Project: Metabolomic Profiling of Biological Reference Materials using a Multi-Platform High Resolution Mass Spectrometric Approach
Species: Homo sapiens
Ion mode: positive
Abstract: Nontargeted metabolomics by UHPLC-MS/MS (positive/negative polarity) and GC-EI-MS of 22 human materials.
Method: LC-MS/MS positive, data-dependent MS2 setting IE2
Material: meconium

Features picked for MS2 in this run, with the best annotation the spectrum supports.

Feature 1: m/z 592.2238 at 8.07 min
strong (>30%): 126.0218 [C2H8NO3S+] 208.0635 [C7H14NO4S+] 321.2206 [C23H29O+] 333.2203 [C24H29O+] 351.2308 [C24H31O2+] 446.2352 [C25H36NO4S+] 458.2349 464.2456 [C25H38NO5S+] 476.2453 494.2561 [C26H40NO6S+]
medium (5-30%): 209.1322 [C16H17+] 315.2102 [C24H27+] 331.2052 [C24H27O+] 339.2312 [C23H31O2+]
-> The ion is C26H42NO10S2+. (p = 0.95)

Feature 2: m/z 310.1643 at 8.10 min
strong (>30%): 251.0909 [C13H15O5+]
medium (5-30%): 85.0283 [C4H5O2+] 310.1664 [precursor]
weak (<5%): 60.0810 70.0651 88.0392 107.0854 121.1013 149.0959 157.0496 213.1233 251.1266 [C14H19O4+] 292.1204 295.0180
-> The ion is C16H24NO5+. (p = 0.90)

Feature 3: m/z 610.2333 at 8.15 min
strong (>30%): 126.0217 [C2H8NO3S+] 315.2097 [C24H27+] 321.2205 [C23H29O+] 333.2203 [C24H29O+] 351.2306 [C24H31O2+] 446.2346 [C25H36NO4S+] 458.2348 464.2452 [C25H38NO5S+] 476.2449 [C23H40O8S+•] 494.2557
medium (5-30%): 208.0635 [C7H14NO4S+] 331.2045 [C24H27O+] 339.2311 [C23H31O2+] 349.2153 [C24H29O2+]
-> Ion C26H44NO11S2+, likely [M+H]+ of C26H43NO11S2; structure open. (p = 0.95)

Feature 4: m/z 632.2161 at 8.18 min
strong (>30%): 148.0038 [C2H7NNaO3S+] 409.2339 498.2282 [C25H38O8S+•] 507.2014 [C24H36NaO8S+] 516.2417 534.2515 632.2153 [precursor]
medium (5-30%): 126.0547 [C6H8NO2+] 204.0863 267.1328 373.2123 391.2233 427.2452 552.2582 [C26H43NNaO8S+]
-> Ion C26H43NNaO11S2+, likely [M+Na]+ of C26H43NO11S2; structure open. (p = 0.96)

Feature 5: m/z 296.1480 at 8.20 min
strong (>30%): 85.0283 [C4H5O2+] 296.1486 [precursor]
medium (5-30%): 60.0810 [C3H10N+] 107.0489 [C7H7O+] 237.0754 [C12H13O5+]
weak (<5%): 85.0647 144.1023 [C7H14NO2+] 153.0541 191.1174 254.1494 260.0654 278.1024 278.1982
-> The ion is C15H22NO5+. Class: Fatty Acyls. (p = 1.00).
Structure candidates for C15H21NO5 [M+H]+, most likely first: 0.28 4-hydroxyphenylacetoylcarnitine, C[N+](C)(C)CC(CC(=O)[O-])OC(=O)Cc1ccc(O)cc1; 0.03 C[N+](C)(C)CC(CC(=O)[O-])OC(=O)Cc1cccc(O)c1 (in silico); 0.69 not listed

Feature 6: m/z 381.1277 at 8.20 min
strong (>30%): 188.0704 [C11H10NO2+] 229.0967 [C13H13N2O2+] 290.1018 [C15H16NO5+] 381.1285 [precursor]
medium (5-30%): 70.0652 [C4H8N+] 132.0806 [C9H10N+] 156.0805 [C11H10N+] 232.0448 [C8H10NO7+] 270.0987 [C15H14N2O3+•] 272.0915 [C15H14NO4+] 317.1125 [C16H17N2O5+] 335.1241 [C16H19N2O6+] 346.0915 [C17H16NO7+] 363.1180 [C17H19N2O7+]
-> Ion C17H21N2O8+, likely [M+H]+ of C17H20N2O8; structure open. (p = 0.96).
Structure candidates for C17H20N2O8 [M+H]+, most likely first: 0.06 O=C(O)C(Cc1c[nH]c2ccccc12)NC(=O)C1OC(O)C(O)C(O)C1O (in silico); 0.04 NC(Cc1cn(C2OC(C(=O)O)C(O)C(O)C2O)c2ccccc12)C(=O)O (in silico); 0.90 not listed

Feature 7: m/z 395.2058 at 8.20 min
strong (>30%): 297.2207 299.1638 [C19H23O3+] 317.1745 [C19H25O4+] 341.1732 [C21H25O4+] 359.1856 [C21H27O5+] 377.1965 [C21H29O6+]
medium (5-30%): 61.0285 [C2H5O2+] 149.0962 [C10H13O+] 161.0956 [C11H13O+] 173.0961 [C12H13O+] 271.1684 [C18H23O2+] 279.2095 281.1537 [C19H21O2+] 351.1899
-> Ion C21H31O7+, likely [M+H]+ of C21H30O7; structure open. (p = 0.92)

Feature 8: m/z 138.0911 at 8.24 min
strong (>30%): 138.0912 [precursor]
medium (5-30%): 55.0545 [C4H7+] 69.0336 [C4H5O+] 82.0651 [C5H8N+] 84.0443 [C4H6NO+] 94.0649 [C6H8N+] 95.0852 [C7H11+] 96.0442 [C5H6NO+] 96.0806 [C6H10N+] 110.0602 [C6H8NO+] 110.0963 [C7H12N+] 114.9705 120.9952 128.9505
-> The ion is C8H12NO+. (p = 0.98)

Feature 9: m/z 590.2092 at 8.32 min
strong (>30%): 126.0218 [C2H8NO3S+] 331.2049 [C24H27O+] 349.2154 [C24H29O2+] 474.2305
medium (5-30%): 135.0803 [C9H11O+] 209.1322 [C16H17+] 223.1479 [C17H19+] 313.1939 [C24H25+] 319.2051 [C23H27O+] 337.2161 [C23H29O2+] 444.2192 [C25H34NO4S+] 456.2182 [C23H36O7S+•] 462.2299 [C25H36NO5S+] 492.2412 [C26H38NO6S+]
-> The ion is C26H40NO10S2+. (p = 0.99)

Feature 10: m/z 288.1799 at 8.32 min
strong (>30%): 127.0752 [C7H11O2+] 288.1801 [precursor]
medium (5-30%): 60.0810 [C3H10N+] 85.0283 [C4H5O2+] 85.0647 [C5H9O+] 99.0804 [C6H11O+] 163.0753 229.1065 [C11H17O5+] 242.1019 270.0977
weak (<5%): 81.0698 [C6H9+] 130.0497 [C5H8NO3+] 213.1125 [C11H17O4+] 224.0917
-> Lipid: CAR 7:1;O (C14H25NO5, [M+H]+).

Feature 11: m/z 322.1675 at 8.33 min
strong (>30%): 71.0491 [C4H7O+] 95.0854 [C7H11+] 97.0647 [C6H9O+] 115.0753 [C6H11O2+] 153.1272 [C10H17O+] 165.1273 [C11H17O+] 183.1378 [C11H19O2+] 201.1483 [C11H21O3+] 322.1680 [precursor]
medium (5-30%): 81.0699 [C6H9+] 93.0698 [C7H9+] 99.0803 [C6H11O+] 147.1166 [C11H15+] 305.1405 [C14H25O5S+]
-> Ion C14H28NO5S+, likely [M+H]+ of C14H27NO5S; structure open. (p = 0.95)

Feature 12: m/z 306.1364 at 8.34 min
strong (>30%): 167.1067 [C10H15O2+] 289.1097 [C13H21O5S+] 306.1362 [precursor]
medium (5-30%): 88.0392 [C3H6NO2+] 93.0698 [C7H9+] 121.1011 [C9H13+] 126.0216 [C2H8NO3S+] 171.0837 [C9H15OS+] 177.1277 [C12H17O+] 185.0819 199.0787 [C10H15O2S+] 217.0891 [C10H17O3S+] 270.1685 288.1259 [C13H22NO4S+]
-> Tentative composition C13H24NO5S+. (p = 0.89)

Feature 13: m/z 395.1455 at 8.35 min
strong (>30%): 144.0806 [C10H10N+] 229.0969 [C13H13N2O2+] 230.0808 [C13H12NO3+] 247.1072 [C13H15N2O3+] 304.1173 [C16H18NO5+] 360.1067 [C18H18NO7+] 378.1174 [C18H20NO8+] 395.1434 [precursor]
medium (5-30%): 156.0808 [C11H10N+] 188.0706 [C11H10NO2+] 202.0863 [C12H12NO2+] 286.1064 [C16H16NO4+] 342.0968 [C18H16NO6+] 377.1331 [C18H21N2O7+]
-> Ion C18H23N2O8+, likely [M+H]+ of C18H22N2O8; structure open. (p = 0.95)

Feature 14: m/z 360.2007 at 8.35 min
strong (>30%): 360.2008 [precursor]
medium (5-30%): 85.0282 [C4H5O2+] 153.0908 [C9H13O2+] 237.1115 255.1222 [C13H19O5+] 314.1954 [C16H28NO5+]
weak (<5%): 60.0810 [C3H10N+] 107.0853 [C8H11+] 125.0958 [C8H13O+] 199.0963 [C10H15O4+] 283.1176 [C14H19O6+] 298.2010 [C16H28NO4+] 301.1274 [C14H21O7+] 342.1902 [C17H28NO6+]
-> Ion C17H30NO7+, likely [M+H]+ of C17H29NO7; structure open. (p = 0.72)

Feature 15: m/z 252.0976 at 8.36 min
strong (>30%): 206.0928 [C10H12N3O2+]
medium (5-30%): 70.0651 [C4H8N+] 155.0448 [C6H7N2O3+] 177.1270 234.0880 [C11H12N3O3+] 252.0972 [precursor]
weak (<5%): 105.0697 131.0492 [C9H7O+] 133.0648 [C9H9O+] 135.1170 144.9610 149.1317 159.1162 177.0550
-> Ion C11H14N3O4+, likely [M+H]+ of C11H13N3O4; structure open. (p = 0.92)

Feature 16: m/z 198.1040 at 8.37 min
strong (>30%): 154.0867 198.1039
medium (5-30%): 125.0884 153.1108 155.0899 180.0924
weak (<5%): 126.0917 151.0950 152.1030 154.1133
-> No annotation.

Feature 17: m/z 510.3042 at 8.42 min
strong (>30%): 126.0218 313.2164 [C21H29O2+] 330.2421 [C21H32NO2+] 331.2041 [C24H27O+] 348.2523 [C21H34NO3+]
medium (5-30%): 135.0802 [C9H11O+] 271.2047 [C19H27O+] 295.2047 312.2315 [C21H30NO+] 319.2035 337.2127 349.2155 [C24H29O2+] 462.2299 474.2300
-> The ion is C27H44NO8+. (p = 0.91)

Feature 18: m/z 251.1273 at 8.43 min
strong (>30%): 187.1120 [C13H15O+] 215.1059 [C14H15O2+] 233.1165 [C14H17O3+] 251.1278 [precursor]
medium (5-30%): 85.0283 [C4H5O2+] 121.0645 [C8H9O+] 135.0801 [C9H11O+] 145.1012 [C11H13+] 169.1014 [C13H13+] 173.0956 [C12H13O+] 191.1064 [C12H15O2+] 205.1221 [C13H17O2+] 207.0599 233.1536
-> The ion is C14H19O4+. (p = 1.00)

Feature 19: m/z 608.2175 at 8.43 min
strong (>30%): 126.0218 [C2H8NO3S+] 331.2050 [C24H27O+] 349.2154 [C24H29O2+] 462.2300 [C25H36NO5S+] 474.2301
medium (5-30%): 135.0803 [C9H11O+] 209.1322 [C16H17+] 313.1945 [C24H25+] 319.2052 [C23H27O+] 337.2155 [C23H29O2+] 367.2263 [C24H31O3+] 444.2199 [C25H34NO4S+] 456.2200 492.2407
-> Ion C26H42NO11S2+, likely [M+H]+ of C26H41NO11S2; structure open. Class: Steroids and steroid derivatives. (p = 0.93)

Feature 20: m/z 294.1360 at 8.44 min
strong (>30%): 137.0960 [C9H13O+] 155.1065 [C9H15O2+]
medium (5-30%): 71.0491 [C4H7O+] 95.0855 [C7H11+] 109.1011 [C8H13+] 119.0854 [C9H11+] 125.0960 [C8H13O+] 151.0752 [C9H11O2+] 173.1169 [C9H17O3+] 277.1101 [C12H21O5S+]
weak (<5%): 111.0803 122.0269 276.0874 276.1269
-> The ion is C12H24NO5S+. (p = 0.96)

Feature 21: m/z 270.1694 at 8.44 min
strong (>30%): 85.0283 [C4H5O2+] 149.1325 [C11H17+] 270.1692 [precursor]
medium (5-30%): 76.0392 [C2H6NO2+] 81.0697 [C6H9+] 93.0697 [C7H9+] 109.0645 [C7H9O+] 135.1166 [C10H15+] 159.1164 [C12H15+] 177.1273 [C12H17O+] 195.1376 [C12H19O2+] 211.0955 [C11H15O4+] 213.1478 [C12H21O3+] 252.1593 [C14H22NO3+]
-> acylcarnitine; CAR 7:2; C14H23NO4; [M+H]+.

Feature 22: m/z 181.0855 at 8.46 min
strong (>30%): 93.0697 [C7H9+] 121.0647 [C8H9O+] 135.0804 [C9H11O+] 153.0908 [C9H13O2+] 181.0859 [precursor]
medium (5-30%): 79.0543 [C6H7+] 107.0853 [C8H11+] 117.0698 [C9H9+] 121.1012 137.0823 153.1023 161.0645 163.0749 [C10H11O2+] 163.1114
-> The ion is C10H13O3+. Possibly formed in the source. (p = 1.00)

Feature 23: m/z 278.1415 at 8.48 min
strong (>30%): 157.1221 [C9H17O2+] 278.1409 [precursor]
medium (5-30%): 87.0438 [C4H7O2+] 93.0698 [C7H9+] 121.1011 [C9H13+] 122.0267 [C3H8NO2S+] 137.0960 [C9H13O+] 139.1116 [C9H15O+] 261.1150 [C12H21O4S+]
weak (<5%): 69.0698 95.0855 97.1008 126.0219 [C2H8NO3S+] 260.1327
-> The ion is C12H24NO4S+. (p = 0.98)

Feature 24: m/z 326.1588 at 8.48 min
strong (>30%): 85.0283 [C4H5O2+] 326.1593 [precursor]
medium (5-30%): 60.0810 [C3H10N+] 137.0596 [C8H9O2+] 267.0857 [C13H15O6+]
weak (<5%): 86.0963 [C5H12N+] 109.0647 144.1015 [C7H14NO2+] 165.0903 183.0652 [C9H11O4+] 195.0400 250.1069 267.1218 308.1155
-> Ion C16H24NO6+, likely [M+H]+ of C16H23NO6; structure open. (p = 0.94).
Structure candidates for C16H23NO6 [M+H]+, most likely first: 0.15 COc1cc(CC(=O)OC(CC(=O)[O-])C[N+](C)(C)C)ccc1O (in silico); 0.85 not listed

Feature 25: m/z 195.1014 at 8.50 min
strong (>30%): 93.0697 [C7H9+] 111.0437 [C6H7O2+] 131.0857 [C10H11+] 135.0801 [C9H11O+] 135.1164 149.0960 [C10H13O+] 177.0908 [C11H13O2+] 177.1267 195.1011 [precursor]
medium (5-30%): 89.0596 95.0851 [C7H11+] 107.0853 [C8H11+] 149.0596 [C9H9O2+] 177.0542
-> Ion C11H15O3+; neutral C11H14O3, RDBE 5; structure open.

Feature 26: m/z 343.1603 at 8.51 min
strong (>30%): 86.0963 [C5H12N+] 195.0398 [C8H7N2O4+] 212.0662 [C8H10N3O4+] 297.1550 [C13H21N4O4+]
medium (5-30%): 70.0651 [C4H8N+] 89.0596 [C4H9O2+] 103.0388 [C4H7O3+] 104.0423 125.0233 [C6H5O3+] 132.1017 [C6H14NO2+] 280.1273 298.1587 325.1790 326.1339 [C14H20N3O6+]
-> Ion C14H23N4O6+, likely [M+H]+ of C14H22N4O6; structure open. (p = 0.95)

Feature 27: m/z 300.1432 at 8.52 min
strong (>30%): 170.1173 [C9H16NO2+] 182.1174 [C10H16NO2+]
medium (5-30%): 85.0284 [C4H5O2+] 119.0854 [C9H11+] 135.0804 [C9H11O+] 147.0803 [C10H11O+] 152.1068 [C9H14NO+] 164.1069 [C10H14NO+] 165.0909 [C10H13O2+] 282.1331 [C14H20NO5+] 300.1429 [precursor]
weak (<5%): 101.0232 [C4H5O3+] 200.1284 [C10H18NO3+] 270.1338 [C13H20NO5+]
-> The ion is C14H22NO6+. (p = 0.99)

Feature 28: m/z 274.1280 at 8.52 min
strong (>30%): 157.0859 [C8H13O3+] 256.1173 [C12H18NO5+] 274.1282 [precursor]
medium (5-30%): 93.0698 [C7H9+] 100.0393 [C4H6NO2+] 118.0496 [C4H8NO3+] 121.0282 [C7H5O2+] 121.0648 [C8H9O+] 139.0752 [C8H11O2+] 167.0336 174.1122 [C8H16NO3+] 185.0995 197.0445 [C9H9O5+] 238.1070 [C12H16NO4+]
-> Tentative composition C12H20NO6+. (p = 0.63)

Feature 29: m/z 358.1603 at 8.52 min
strong (>30%): 86.0963 [C5H12N+] 134.0446 [C4H8NO4+] 197.1283 [C10H17N2O2+] 211.1076 [C10H15N2O3+] 219.1375 [C14H19O2+] 241.0812 [C10H13N2O5+]
medium (5-30%): 70.0652 [C4H8N+] 85.0283 [C4H5O2+] 88.0391 [C3H6NO2+] 148.0423 151.0751 [C9H11O2+] 179.0704 [C10H11O3+] 197.0804 [C10H13O4+] 201.1277 [C14H17O+]
-> The ion is C15H24N3O7+. (p = 0.97)

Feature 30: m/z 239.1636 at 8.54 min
strong (>30%): 125.0960 [C8H13O+] 141.0908 [C8H13O2+] 151.1115 [C10H15O+] 193.1584 [C13H21O+] 221.1531 [C14H21O2+] 239.1635 [precursor]
medium (5-30%): 71.0491 [C4H7O+] 89.0597 107.0853 [C8H11+] 133.1009 [C10H13+] 135.0804 [C9H11O+] 153.0906 [C9H13O2+] 175.1475 [C13H19+] 203.1427 [C14H19O+]
-> Ion C14H23O3+, likely [M+H]+ of C14H22O3; structure open. (p = 0.84)

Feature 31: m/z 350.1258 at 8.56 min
strong (>30%): 88.0392 [C3H6NO2+] 122.0267 [C3H8NO2S+] 147.0803 [C10H11O+] 151.0753 [C9H11O2+] 165.0912 [C10H13O2+] 175.0754 [C11H11O2+] 193.0858 [C11H13O3+] 193.1219 [C12H17O2+] 296.0959 314.1041 [C14H20NO5S+] 332.1206
medium (5-30%): 138.0218 [C3H8NO3S+] 221.1534 296.1844
-> Ion C14H24NO7S+, likely [M+H]+ of C14H23NO7S; structure open. Class: Carboxylic acids and derivatives. (p = 0.91)

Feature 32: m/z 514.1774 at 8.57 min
strong (>30%): 70.0651 [C4H8N+] 171.0585 [C7H11N2OS+] 371.1197 [C15H23N4O3S2+] 399.1146 [C16H23N4O4S2+] 469.1563 [C20H29N4O5S2+] 514.1782 [precursor]
medium (5-30%): 126.0370 [C6H8NS+] 152.0705 [C8H10NO2+] 257.0407 296.1061 [C13H18N3O3S+] 354.0932 [C15H20N3O3S2+] 382.0882 [C16H20N3O4S2+] 417.1254 [C16H25N4O5S2+] 497.1513 [C21H29N4O6S2+]
-> Ion C21H32N5O6S2+, likely [M+H]+ of C21H31N5O6S2; structure open. (p = 0.99).
Structure candidates for C21H31N5O6S2 [M+H]+, most likely first: 0.15 NC1CSSCC(C(=O)N2CCCC2C(=O)O)NC(=O)C2CCCN2C(=O)C2CCCN2C1=O (in silico); 0.85 not listed

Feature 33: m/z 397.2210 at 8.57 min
strong (>30%): 237.1266 283.1682 [C19H23O2+] 295.1686 [C20H23O2+] 325.1791 [C21H25O3+] 343.1895 [C21H27O4+] 361.2000 [C21H29O5+] 379.2109 [C21H31O6+] 397.2228 [precursor]
medium (5-30%): 161.0958 265.1588 [C19H21O+] 267.1372 [C18H19O2+] 285.1481 [C18H21O3+] 301.1790 [C19H25O3+] 307.1685 [C21H23O2+]
-> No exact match. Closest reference: 6-beta-Hydroxycortisol, CC12CCC(=O)C=C1C(O)CC1C2C(O)CC2(C)C1CCC2(O)C(=O)CO ([M+H]+ 379.2115), shifted by +18.0106 (+H2O). Ion formula C21H33O7+. The formula is firmer than the structure.
